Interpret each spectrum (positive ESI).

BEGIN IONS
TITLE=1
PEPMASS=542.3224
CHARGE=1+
59.052 1
86.097 1
104.106 4 C5H14NO+
115.112 1 C7H15O+
124.999 1
159.137 1 C9H19O2+
173.152 2
184.072 18 C5H15NO4P+
217.177 1
230.247 3 C14H32NO+
275.220 1
469.114 1
524.310 7 C28H47NO6P+
525.176 3
525.397 8
542.321 100 C28H49NO7P+ (precursor)
END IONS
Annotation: Level 3: LPC 20:5 | C28H48NO7P | [M+H]+. Retention 62 s.

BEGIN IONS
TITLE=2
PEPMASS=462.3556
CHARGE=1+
119.084 6 C9H11+
121.098 7
134.069 5
135.081 4 C9H11O+
147.079 6
149.096 5 C10H13O+
161.134 6
163.144 5
177.169 4
185.132 4 C14H17+
187.145 6
199.148 5 C15H19+
205.153 7
221.154 14 C14H21O2+
223.170 24 C14H23O2+
249.112 8 C14H17O4+
250.119 4
251.126 6 C14H19O4+
311.171 5
319.268 4
327.233 4
339.221 4
341.014 9
363.316 4
391.308 5
409.293 7
409.312 15 C28H41O2+
417.220 16
427.317 21 C28H43O3+
429.084 4
444.342 7
445.118 11
445.251 5
445.331 45 C28H45O4+
445.382 5
462.355 100 C28H48NO4+ (precursor)
END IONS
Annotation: The ion is C28H48NO4+. (p = 0.92). Retention 74 s.

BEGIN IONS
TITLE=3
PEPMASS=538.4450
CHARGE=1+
221.155 4 C14H21O2+
223.170 4
279.233 5 C18H31O2+
371.293 6
391.360 3
393.295 7
407.311 10
449.383 4
467.388 21 C32H51O2+
485.394 27
503.406 100 C32H55O4+
520.400 4
521.418 87 C32H57O5+
END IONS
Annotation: Ion C32H60NO5+, likely [M+NH4]+ of C32H56O5; structure open. (p = 0.97). Retention 94 s.

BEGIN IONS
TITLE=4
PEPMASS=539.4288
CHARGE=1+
379.283 5 C23H39O4+
391.356 10 C26H47O2+
457.403 4 C31H53O2+
467.387 5 C32H51O2+
485.399 7 C32H53O3+
486.403 4
503.409 34 C32H55O4+
504.414 16
521.417 100 C32H57O5+
522.418 16
539.429 50 C32H59O6+ (precursor)
END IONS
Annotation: Ion formula probably C32H59O6+. (p = 0.77). Retention 95 s.

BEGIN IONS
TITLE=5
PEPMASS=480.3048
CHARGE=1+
104.108 5
184.074 4
240.101 5
308.293 7 C20H38NO+
339.288 100 C21H39O3+
419.253 5 C21H40O6P+
462.294 37 C23H45NO6P+
END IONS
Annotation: Lipid: LPE 18:1 (C23H46NO7P, [M+H]+). Retention 111 s.

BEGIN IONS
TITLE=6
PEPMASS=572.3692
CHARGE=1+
89.061 1
104.107 2 C5H14NO+
133.086 1
177.111 1
184.074 10 C5H15NO4P+
281.247 1 C18H33O2+
295.220 1
371.221 1 C16H36O7P+
372.228 4 C19H35NO4P+
373.232 4 C16H38O7P+
513.280 1
537.418 1
554.358 4 C30H53NO6P+
554.381 1
554.427 1
555.422 1
572.371 100 C30H55NO7P+ (precursor)
END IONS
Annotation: Lipid: LPC 22:4 (C30H54NO7P, [M+H]+). Retention 112 s.

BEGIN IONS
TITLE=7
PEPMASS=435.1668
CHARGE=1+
83.051 1
117.011 7
129.012 2
135.020 2 C4H8O3P+
147.020 5 C5H8O3P+
159.020 4 C6H8O3P+
165.033 10
183.041 16
215.085 3
229.005 41
319.205 1
377.151 3
379.103 8
399.323 3
417.157 4 C19H31O6P2+
417.340 6
435.167 100 C19H33O7P2+ (precursor)
END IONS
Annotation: Ion C19H33O7P2+, likely [M+H]+ of C19H32O7P2; structure open. Likely class: Benzene and substituted derivatives. (p = 0.93). Retention 117 s.
Ranked candidates for C19H32O7P2 [M+H]+: CC(C)(C)c1ccc(OP2OCC(CO)(COP(O)O)CO2)c(C(C)(C)C)c1 (in silico) (0.20) | other (0.80)

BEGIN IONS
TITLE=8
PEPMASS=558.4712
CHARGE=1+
127.111 3
189.164 8 C14H21+
207.175 9 C14H23O+
225.184 13 C14H25O2+
243.196 4
245.225 14 C18H29+
253.255 3
261.205 12 C14H29O4+
263.236 20 C18H31O+
281.247 100 C18H33O2+
299.257 31 C18H35O3+
317.266 59 C18H37O4+
417.302 3
469.402 4 C32H53O2+
487.419 5
505.420 38
523.434 73 C32H59O5+
541.447 43 C32H61O6+
558.467 79 C32H64NO6+ (precursor)
END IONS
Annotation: Ion formula probably C32H64NO6+. (p = 0.89). Retention 118 s.

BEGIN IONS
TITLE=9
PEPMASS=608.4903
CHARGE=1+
104.108 25
147.113 5
162.942 9
184.072 6
236.979 5
261.220 4 C18H29O+
277.210 6
279.231 23 C18H31O2+
295.225 6 C18H31O3+
296.053 4
309.202 4
313.137 6
389.177 4
433.200 21
445.204 23
445.320 5
447.346 6 C28H47O4+
461.364 4
463.206 4
477.353 7 C29H49O5+
489.227 30
492.270 54
537.436 11
548.303 63
549.233 5
550.383 9
555.426 7
555.445 21 C36H59O4+
573.452 100 C36H61O5+
591.459 81 C36H63O6+
608.481 57 C36H66NO6+ (precursor)
END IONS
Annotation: The ion is C36H66NO6+. (p = 0.96). Retention 120 s.

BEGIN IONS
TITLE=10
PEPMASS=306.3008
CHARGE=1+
89.060 34
107.071 100 C4H11O3+
219.177 7
271.110 3
289.273 79 C17H37O3+
306.299 36 C17H40NO3+ (precursor)
END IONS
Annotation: Ion C17H40NO3+, likely [M+NH4]+ of C17H36O3; structure open. Likely class: Organooxygen compounds. (p = 0.95). Retention 139 s.
Ranked candidates for C17H36O3 [M+NH4]+: 2-(2-tridecoxyethoxy)ethanol, CCCCCCCCCCCCCOCCOCCO (0.44) | 2-[2-(11-methyldodecoxy)ethoxy]ethanol, CC(C)CCCCCCCCCCOCCOCCO (0.03) | other (0.53)

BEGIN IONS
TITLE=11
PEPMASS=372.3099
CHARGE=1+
67.056 6
81.071 8 C6H9+
95.087 9 C7H11+
109.101 6 C8H13+
121.102 6 C9H13+
123.116 6 C9H15+
133.101 6 C10H13+
135.116 5 C10H15+
137.131 3
147.117 4 C11H15+
149.132 5 C11H17+
151.149 3
161.132 7 C12H17+
163.148 6 C12H19+
165.164 5 C12H21+
175.148 7 C13H19+
179.179 4 C13H23+
189.163 4 C14H21+
245.227 58 C18H29+
263.236 100 C18H31O+
265.252 3
283.264 3
337.273 69 C21H37O3+
355.284 54 C21H39O4+
372.311 55 C21H42NO4+ (precursor)
END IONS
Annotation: [M+NH4]+ of MG 18:2, C21H38O4. (p = 0.96). Retention 139 s.

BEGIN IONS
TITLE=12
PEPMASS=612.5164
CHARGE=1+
185.116 3
261.225 3
263.238 4 C18H31O+
279.232 47 C18H31O2+
281.248 3
297.242 17 C18H33O3+
315.251 21 C18H35O4+
317.268 3
375.362 3
391.355 11 C26H47O2+
405.369 18 C27H49O2+
435.346 19
463.375 3
523.447 3
541.456 5
559.470 44 C36H63O4+
577.480 100 C36H65O5+
595.490 73 C36H67O6+
612.515 37 C36H70NO6+ (precursor)
END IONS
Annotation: Ion C36H70NO6+, likely [M+NH4]+ of C36H66O6; structure open. (p = 0.86). Retention 156 s.

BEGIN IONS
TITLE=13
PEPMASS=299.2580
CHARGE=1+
57.073 12
67.057 8
69.070 13 C5H9+
71.091 8
81.071 9 C6H9+
83.087 6
93.070 6 C7H9+
95.086 10 C7H11+
96.952 7
97.103 11
105.070 6 C8H9+
107.088 9
109.104 9
119.083 6
130.937 35
133.101 12 C10H13+
137.133 5 C10H17+
147.116 6 C11H15+
151.027 13
153.014 7
155.141 7
161.129 8
163.148 8 C12H19+
165.125 6
179.145 7
183.170 5
187.001 40
221.221 7
235.241 6 C17H31+
243.067 19
245.225 38 C18H29+
253.249 8
263.239 28 C18H31O+
281.246 100 C18H33O2+
282.283 14
299.259 67 C18H35O3+ (precursor)
END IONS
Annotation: Ion C18H35O3+, likely [M+H]+ of C18H34O3; structure open. Likely class: Fatty Acyls. (p = 0.95). Retention 172 s.
Ranked candidates for C18H34O3 [M+H]+: 10-Oxooctadecanoic acid, CCCCCCCCC(=O)CCCCCCCCC(=O)O (0.16) | FA 18:1+1O, CCCCCCCCC1OC1CCCCCCCC(=O)O (0.07) | 9-Oxooctadecanoic acid, CCCCCCCCCC(=O)CCCCCCCC(=O)O (0.04) | 8-oxo-octadecanoic acid, CCCCCCCCCCC(=O)CCCCCCC(=O)O (0.04) | other (0.69)

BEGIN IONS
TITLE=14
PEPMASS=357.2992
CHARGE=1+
55.061 3
59.063 3
67.056 3
69.070 2
81.070 6 C6H9+
83.087 4 C6H11+
93.072 4
95.085 8 C7H11+
97.101 5 C7H13+
107.083 2
109.103 4
111.080 3 C7H11O+
121.103 10
123.122 2
135.117 11 C10H15+
137.128 3
149.131 5
151.151 4
163.150 10
177.166 6
227.207 3
247.242 32 C18H31+
265.253 51 C18H33O+
283.264 11 C18H35O2+
297.285 2
339.289 64 C21H39O3+
340.329 7
340.353 2
341.091 13
357.299 100 C21H41O4+ (precursor)
END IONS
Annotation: The ion is C21H41O4+. Likely class: Glycerolipids. (p = 1.00). Retention 180 s.

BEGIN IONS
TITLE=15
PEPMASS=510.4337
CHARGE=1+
89.061 3
104.109 4
133.085 3
177.114 3
184.074 11
211.234 2
283.177 5 C12H27O7+
299.288 3
343.313 2
475.406 2
492.357 3
493.407 51 C27H57O7+
510.432 100 C27H60NO7+ (precursor)
END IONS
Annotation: Ion C27H60NO7+, likely [M+NH4]+ of C27H56O7; structure open. Likely class: Organooxygen compounds. (p = 0.97). Retention 185 s.
Ranked candidates for C27H56O7 [M+NH4]+: CCCCCCCCCCCCCCCOCCOCCOCCOCCOCCOCCO (0.51) | other (0.49)

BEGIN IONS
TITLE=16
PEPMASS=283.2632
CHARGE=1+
55.059 7
57.073 9
69.073 7
71.087 7
81.072 8
83.087 7
93.075 7
95.085 5 C7H11+
97.102 7 C7H13+
102.972 8
107.084 8 C8H11+
109.100 6 C8H13+
114.962 24
121.103 11
123.121 5
125.096 5 C8H13O+
135.116 7 C10H15+
139.111 8 C9H15O+
143.109 4
149.133 12 C11H17+
151.028 7
152.025 4
153.029 4
153.125 4
162.984 5
163.149 9
167.144 5 C11H19O+
171.024 10
171.136 4
177.160 4
180.980 5
185.153 7 C11H21O2+
227.083 12
247.241 38 C18H31+
265.252 52 C18H33O+
283.262 100 C18H35O2+ (precursor)
END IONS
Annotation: The ion is C18H35O2+. Likely class: Fatty Acyls. (p = 0.98). Retention 188 s.

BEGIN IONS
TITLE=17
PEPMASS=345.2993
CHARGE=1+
57.072 4
71.087 4
95.086 4 C7H11+
253.251 23 C17H33O+
271.262 6 C17H35O2+
327.288 100 C20H39O3+
328.079 7
345.298 41 C20H41O4+ (precursor)
END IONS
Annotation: The ion is C20H41O4+. Likely class: Glycerolipids. (p = 1.00). Retention 190 s.

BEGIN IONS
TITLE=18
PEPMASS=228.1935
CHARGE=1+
55.059 9
57.075 2
67.056 15
69.072 5
81.071 15 C6H9+
83.088 3
85.065 4 C5H9O+
91.060 3
95.085 17 C7H11+
95.118 2
96.047 2
105.030 2
107.088 5
109.100 14 C8H13+
109.106 4
123.113 3
133.102 9 C10H13+
137.097 4
147.115 4
149.058 11
151.114 4
175.149 29 C13H19+
186.992 5
187.001 2
193.083 3
193.160 13 C13H21O+
211.171 23
228.195 100 C13H26NO2+ (precursor)
END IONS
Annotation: The ion is C13H26NO2+. Likely class: Fatty Acyls. (p = 1.00). Retention 201 s.

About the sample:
Organism: Homo sapiens
Sample metadata: material: serum; treatment: subcutaneous leptin; time: baseline; clinical group: fatty liver disease (NAFLD); method: positive mode QTOF
Dataset: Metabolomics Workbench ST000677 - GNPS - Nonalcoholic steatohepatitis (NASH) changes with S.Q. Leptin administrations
Tags: Metabolomics Workbench, ST000677, MS analysis
Repository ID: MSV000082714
